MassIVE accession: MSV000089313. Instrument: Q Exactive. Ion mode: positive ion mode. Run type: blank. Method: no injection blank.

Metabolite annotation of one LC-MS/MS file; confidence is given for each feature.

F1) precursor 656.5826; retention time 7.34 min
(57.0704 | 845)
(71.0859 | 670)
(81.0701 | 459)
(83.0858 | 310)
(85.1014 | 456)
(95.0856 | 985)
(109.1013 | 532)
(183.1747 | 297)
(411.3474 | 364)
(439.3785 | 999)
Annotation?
[M+NH4]+ of TG 36:0, C39H74O6 (rule-based lipid annotation). Sum composition; the individual chains are not resolved.
Peak assignments: 57.0704 C4H9+; 71.0859 C5H11+; 81.0701 C6H9+; 83.0858 C6H11+; 85.1014 C6H13+; 95.0856 C7H11+; 109.1013 C8H13+; 183.1747 C12H23O+; 411.3474 C25H47O4+; 439.3785 C27H51O4+

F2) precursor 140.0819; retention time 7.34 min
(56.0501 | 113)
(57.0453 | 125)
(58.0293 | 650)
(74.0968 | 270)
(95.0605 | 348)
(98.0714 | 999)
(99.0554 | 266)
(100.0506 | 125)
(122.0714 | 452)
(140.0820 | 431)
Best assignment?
C6H10N3O+; most likely C6H9N3O as [M+H]+. No structure assigned.
Peak assignments: 56.0501 C3H6N+; 57.0453 C2H5N2+; 58.0293 C2H4NO+; 95.0605 C5H7N2+; 98.0714 C4H8N3+; 99.0554 C4H7N2O+; 100.0506 C3H6N3O+; 122.0714 C6H8N3+; 140.0820 precursor

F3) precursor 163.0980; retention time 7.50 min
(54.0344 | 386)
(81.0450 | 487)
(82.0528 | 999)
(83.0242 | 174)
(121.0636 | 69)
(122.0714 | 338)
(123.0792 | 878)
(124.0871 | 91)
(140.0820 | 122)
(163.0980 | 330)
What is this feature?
Ion formula C8H11N4+; adduct and structure open.
Peak assignments: 54.0344 C3H4N+; 81.0450 C4H5N2+; 122.0714 C6H8N3+; 123.0792 C6H9N3+•; 124.0871 C6H10N3+; 163.0980 precursor

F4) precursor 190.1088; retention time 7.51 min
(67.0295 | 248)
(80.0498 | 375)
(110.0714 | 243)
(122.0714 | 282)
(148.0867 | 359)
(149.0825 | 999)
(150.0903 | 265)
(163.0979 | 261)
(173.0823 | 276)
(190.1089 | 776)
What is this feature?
Ion formula C9H12N5+; adduct and structure open.
Peak assignments: 67.0295 C3H3N2+; 80.0498 C5H6N+; 110.0714 C5H8N3+; 122.0714 C6H8N3+; 148.0867 C8H10N3+; 149.0825 C7H9N4+; 150.0903 C7H10N4+•; 163.0979 C8H11N4+; 173.0823 C9H9N4+; 190.1089 precursor

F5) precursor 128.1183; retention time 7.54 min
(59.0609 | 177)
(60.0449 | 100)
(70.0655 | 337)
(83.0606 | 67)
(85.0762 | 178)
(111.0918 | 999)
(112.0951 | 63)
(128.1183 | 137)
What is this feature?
Ion formula C6H14N3+; adduct and structure open.
Peak assignments: 59.0609 C2H7N2+; 70.0655 C4H8N+; 83.0606 C4H7N2+; 85.0762 C4H9N2+; 111.0918 C6H11N2+; 128.1183 precursor
Possible structures for C6H13N3 [M+H]+ (probability): 2-(2-methyl-4,5-dihydroimidazol-1-yl)ethanamine, CC1=NCCN1CCN (0.10); none of these (0.90)

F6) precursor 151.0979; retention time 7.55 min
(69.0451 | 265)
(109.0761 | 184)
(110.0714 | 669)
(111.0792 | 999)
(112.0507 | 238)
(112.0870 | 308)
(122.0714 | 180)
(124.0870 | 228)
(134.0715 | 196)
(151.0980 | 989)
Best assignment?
Ion formula C7H11N4+; adduct and structure open.
Peak assignments: 69.0451 C3H5N2+; 109.0761 C6H9N2+; 110.0714 C5H8N3+; 112.0870 C5H10N3+; 122.0714 C6H8N3+; 124.0870 C6H10N3+; 134.0715 C7H8N3+; 151.0980 precursor

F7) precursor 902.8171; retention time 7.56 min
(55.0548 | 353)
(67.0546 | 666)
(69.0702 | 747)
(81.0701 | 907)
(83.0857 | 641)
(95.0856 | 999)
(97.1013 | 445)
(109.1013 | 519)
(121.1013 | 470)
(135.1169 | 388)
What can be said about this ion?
Level 3: TG 54:3 | C57H104O6 | [M+NH4]+. Only the total of carbons and double bonds is known.
Peak assignments: 55.0548 C4H7+; 67.0546 C5H7+; 69.0702 C5H9+; 81.0701 C6H9+; 83.0857 C6H11+; 95.0856 C7H11+; 97.1013 C7H13+; 109.1013 C8H13+; 121.1013 C9H13+; 135.1169 C10H15+

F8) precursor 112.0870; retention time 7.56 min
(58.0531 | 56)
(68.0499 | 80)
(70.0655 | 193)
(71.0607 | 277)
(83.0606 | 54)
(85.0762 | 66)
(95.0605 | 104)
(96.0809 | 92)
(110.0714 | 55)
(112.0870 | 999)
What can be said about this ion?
Ion formula C5H10N3+; adduct and structure open. Co-elutes with F6, which gives this ion as a fragment: possibly formed in the source.
Peak assignments: 68.0499 C4H6N+; 70.0655 C4H8N+; 71.0607 C3H7N2+; 83.0606 C4H7N2+; 85.0762 C4H9N2+; 95.0605 C5H7N2+; 112.0870 precursor

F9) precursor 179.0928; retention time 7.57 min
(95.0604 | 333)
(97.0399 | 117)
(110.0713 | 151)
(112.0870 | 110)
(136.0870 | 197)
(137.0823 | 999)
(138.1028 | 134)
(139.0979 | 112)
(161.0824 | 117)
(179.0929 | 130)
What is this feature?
Ion formula C8H11N4O+; adduct and structure open.
Peak assignments: 95.0604 C5H7N2+; 97.0399 C4H5N2O+; 110.0713 C5H8N3+; 112.0870 C5H10N3+; 136.0870 C7H10N3+; 137.0823 C6H9N4+; 161.0824 C8H9N4+; 179.0929 precursor

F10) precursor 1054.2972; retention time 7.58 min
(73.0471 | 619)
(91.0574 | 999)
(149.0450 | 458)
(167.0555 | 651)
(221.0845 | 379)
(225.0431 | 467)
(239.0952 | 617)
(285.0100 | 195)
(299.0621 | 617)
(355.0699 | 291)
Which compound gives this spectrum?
Unassigned.

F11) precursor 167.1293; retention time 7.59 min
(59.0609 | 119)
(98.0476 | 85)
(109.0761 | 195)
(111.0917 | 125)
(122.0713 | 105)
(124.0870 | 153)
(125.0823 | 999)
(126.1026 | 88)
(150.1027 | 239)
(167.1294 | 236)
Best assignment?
Ion formula C8H15N4+; adduct and structure open.
Peak assignments: 59.0609 C2H7N2+; 109.0761 C6H9N2+; 111.0917 C6H11N2+; 122.0713 C6H8N3+; 124.0870 C6H10N3+; 125.0823 C5H9N4+; 126.1026 C6H12N3+; 150.1027 C8H12N3+; 167.1294 precursor

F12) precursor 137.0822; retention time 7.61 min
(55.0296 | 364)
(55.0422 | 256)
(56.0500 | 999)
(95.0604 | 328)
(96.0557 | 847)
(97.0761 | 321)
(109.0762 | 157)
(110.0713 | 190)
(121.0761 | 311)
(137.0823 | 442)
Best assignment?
Ion formula C6H9N4+; adduct and structure open.
Peak assignments: 55.0296 C2H3N2+; 56.0500 C3H6N+; 95.0604 C5H7N2+; 96.0557 C4H6N3+; 97.0761 C5H9N2+; 110.0713 C5H8N3+; 137.0823 precursor

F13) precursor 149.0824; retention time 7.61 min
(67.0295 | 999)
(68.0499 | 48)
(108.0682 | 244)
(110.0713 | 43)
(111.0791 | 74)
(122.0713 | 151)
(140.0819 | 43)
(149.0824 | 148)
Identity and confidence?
Ion formula C7H9N4+; adduct and structure open.
Peak assignments: 67.0295 C3H3N2+; 68.0499 C4H6N+; 108.0682 C6H8N2+•; 110.0713 C5H8N3+; 122.0713 C6H8N3+; 149.0824 precursor

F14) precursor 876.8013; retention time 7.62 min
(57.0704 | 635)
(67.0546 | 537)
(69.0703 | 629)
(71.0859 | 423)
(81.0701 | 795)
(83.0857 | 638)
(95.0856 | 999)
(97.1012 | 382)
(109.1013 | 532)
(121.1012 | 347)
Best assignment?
Level 3: TG 52:2 | C55H102O6 | [M+NH4]+. Sum composition; the individual chains are not resolved.
Peak assignments: 57.0704 C4H9+; 67.0546 C5H7+; 69.0703 C5H9+; 71.0859 C5H11+; 81.0701 C6H9+; 83.0857 C6H11+; 95.0856 C7H11+; 97.1012 C7H13+; 109.1013 C8H13+; 121.1012 C9H13+

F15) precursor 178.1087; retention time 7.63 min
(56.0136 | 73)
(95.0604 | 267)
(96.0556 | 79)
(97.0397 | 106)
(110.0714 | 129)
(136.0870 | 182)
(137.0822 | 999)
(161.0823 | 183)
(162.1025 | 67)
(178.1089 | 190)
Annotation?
Ion formula C8H12N5+; adduct and structure open.
Peak assignments: 95.0604 C5H7N2+; 96.0556 C4H6N3+; 110.0714 C5H8N3+; 136.0870 C7H10N3+; 137.0822 C6H9N4+; 161.0823 C8H9N4+; 178.1089 precursor

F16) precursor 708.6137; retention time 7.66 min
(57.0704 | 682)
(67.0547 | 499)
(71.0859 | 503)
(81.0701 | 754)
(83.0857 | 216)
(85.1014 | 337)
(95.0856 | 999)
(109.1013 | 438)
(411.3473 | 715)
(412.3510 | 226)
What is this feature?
[M+NH4]+ of TG 40:2, C43H78O6 (rule-based lipid annotation). Sum composition; the individual chains are not resolved.
Peak assignments: 57.0704 C4H9+; 67.0547 C5H7+; 71.0859 C5H11+; 81.0701 C6H9+; 83.0857 C6H11+; 85.1014 C6H13+; 95.0856 C7H11+; 109.1013 C8H13+; 411.3473 C25H47O4+

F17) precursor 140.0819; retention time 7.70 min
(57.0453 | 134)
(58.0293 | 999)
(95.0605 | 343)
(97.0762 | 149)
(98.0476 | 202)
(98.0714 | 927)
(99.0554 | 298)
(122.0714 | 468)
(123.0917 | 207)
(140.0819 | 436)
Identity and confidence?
C6H10N3O+; most likely C6H9N3O as [M+H]+. No structure assigned.
Peak assignments: 57.0453 C2H5N2+; 58.0293 C2H4NO+; 95.0605 C5H7N2+; 97.0762 C5H9N2+; 98.0714 C4H8N3+; 99.0554 C4H7N2O+; 122.0714 C6H8N3+; 140.0819 precursor

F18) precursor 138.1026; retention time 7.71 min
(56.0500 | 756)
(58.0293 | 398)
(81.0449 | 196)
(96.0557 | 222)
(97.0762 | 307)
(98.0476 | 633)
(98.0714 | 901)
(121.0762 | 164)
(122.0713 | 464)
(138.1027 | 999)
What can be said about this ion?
Ion formula C7H12N3+; adduct and structure open.
Peak assignments: 56.0500 C3H6N+; 81.0449 C4H5N2+; 96.0557 C4H6N3+; 97.0762 C5H9N2+; 98.0714 C4H8N3+; 121.0762 C7H9N2+; 122.0713 C6H8N3+; 138.1027 precursor

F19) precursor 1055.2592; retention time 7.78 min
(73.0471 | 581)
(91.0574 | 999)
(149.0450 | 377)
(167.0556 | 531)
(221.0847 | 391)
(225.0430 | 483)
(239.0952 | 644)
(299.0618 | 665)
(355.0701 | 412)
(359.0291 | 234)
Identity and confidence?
Not annotated.

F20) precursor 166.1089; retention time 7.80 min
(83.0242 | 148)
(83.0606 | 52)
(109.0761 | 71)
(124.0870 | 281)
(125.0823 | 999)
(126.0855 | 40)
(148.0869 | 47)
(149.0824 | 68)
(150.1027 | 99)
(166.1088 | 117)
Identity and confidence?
Ion formula C7H12N5+; adduct and structure open.
Peak assignments: 83.0606 C4H7N2+; 109.0761 C6H9N2+; 124.0870 C6H10N3+; 125.0823 C5H9N4+; 149.0824 C7H9N4+; 166.1088 precursor

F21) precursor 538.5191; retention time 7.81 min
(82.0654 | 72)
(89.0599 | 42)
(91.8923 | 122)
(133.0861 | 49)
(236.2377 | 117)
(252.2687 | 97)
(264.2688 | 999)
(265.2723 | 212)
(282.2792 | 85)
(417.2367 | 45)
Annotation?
Level 3: Cer 18:1;O2/16:0 | C34H67NO3 | [M+H]+. Double-bond positions are not determined.
Peak assignments: 82.0654 C5H8N+; 236.2377 C16H30N+; 252.2687 C17H34N+; 264.2688 C18H34N+; 282.2792 C18H36NO+

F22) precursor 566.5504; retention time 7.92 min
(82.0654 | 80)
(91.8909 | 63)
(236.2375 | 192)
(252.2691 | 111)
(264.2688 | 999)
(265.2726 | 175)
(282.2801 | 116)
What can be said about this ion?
Cer 18:1;O2/18:0, C36H71NO3, [M+H]+; ceramide by its class-specific fragments.
Peak assignments: 82.0654 C5H8N+; 236.2375 C16H30N+; 252.2691 C17H34N+; 264.2688 C18H34N+; 282.2801 C18H36NO+

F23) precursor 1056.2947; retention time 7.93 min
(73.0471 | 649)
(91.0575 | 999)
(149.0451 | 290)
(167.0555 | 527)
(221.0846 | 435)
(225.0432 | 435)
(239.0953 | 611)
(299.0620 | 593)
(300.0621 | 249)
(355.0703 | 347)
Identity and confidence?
No annotation.

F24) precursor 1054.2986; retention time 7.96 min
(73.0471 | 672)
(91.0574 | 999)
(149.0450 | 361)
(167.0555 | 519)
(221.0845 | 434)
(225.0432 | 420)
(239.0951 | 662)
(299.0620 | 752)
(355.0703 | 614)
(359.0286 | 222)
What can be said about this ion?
Not annotated.

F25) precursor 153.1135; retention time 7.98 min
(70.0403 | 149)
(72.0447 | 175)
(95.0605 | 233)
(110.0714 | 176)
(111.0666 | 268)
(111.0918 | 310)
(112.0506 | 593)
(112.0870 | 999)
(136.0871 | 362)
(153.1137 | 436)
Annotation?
Ion formula C7H13N4+; adduct and structure open.
Peak assignments: 95.0605 C5H7N2+; 110.0714 C5H8N3+; 111.0666 C4H7N4+; 111.0918 C6H11N2+; 112.0870 C5H10N3+; 136.0871 C7H10N3+; 153.1137 precursor

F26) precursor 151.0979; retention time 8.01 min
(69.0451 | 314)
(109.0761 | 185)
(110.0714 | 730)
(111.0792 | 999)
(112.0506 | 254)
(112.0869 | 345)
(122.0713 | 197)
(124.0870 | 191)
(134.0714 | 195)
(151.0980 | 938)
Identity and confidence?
Ion formula C7H11N4+; adduct and structure open.
Peak assignments: 69.0451 C3H5N2+; 109.0761 C6H9N2+; 110.0714 C5H8N3+; 112.0869 C5H10N3+; 122.0713 C6H8N3+; 124.0870 C6H10N3+; 134.0714 C7H8N3+; 151.0980 precursor

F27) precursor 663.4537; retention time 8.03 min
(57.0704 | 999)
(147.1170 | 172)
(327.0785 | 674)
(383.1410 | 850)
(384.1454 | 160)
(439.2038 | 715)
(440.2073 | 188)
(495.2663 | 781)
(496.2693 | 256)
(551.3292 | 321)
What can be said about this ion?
Not annotated.

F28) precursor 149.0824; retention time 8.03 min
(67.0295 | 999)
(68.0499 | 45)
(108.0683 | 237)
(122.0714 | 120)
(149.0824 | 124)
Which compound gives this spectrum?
Ion formula C7H9N4+; adduct and structure open.
Peak assignments: 67.0295 C3H3N2+; 68.0499 C4H6N+; 108.0683 C6H8N2+•; 122.0714 C6H8N3+; 149.0824 precursor

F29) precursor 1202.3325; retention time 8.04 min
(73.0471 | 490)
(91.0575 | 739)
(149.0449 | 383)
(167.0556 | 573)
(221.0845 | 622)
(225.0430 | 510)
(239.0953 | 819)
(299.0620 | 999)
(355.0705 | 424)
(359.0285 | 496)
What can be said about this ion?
No annotation.

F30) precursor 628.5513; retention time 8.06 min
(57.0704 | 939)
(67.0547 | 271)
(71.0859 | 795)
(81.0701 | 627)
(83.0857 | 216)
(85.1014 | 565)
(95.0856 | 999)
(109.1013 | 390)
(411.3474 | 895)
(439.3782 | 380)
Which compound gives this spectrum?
Level 3: TG 34:0 | C37H70O6 | [M+NH4]+. Only the total of carbons and double bonds is known.
Peak assignments: 57.0704 C4H9+; 67.0547 C5H7+; 71.0859 C5H11+; 81.0701 C6H9+; 83.0857 C6H11+; 85.1014 C6H13+; 95.0856 C7H11+; 109.1013 C8H13+; 411.3474 C25H47O4+; 439.3782 C27H51O4+
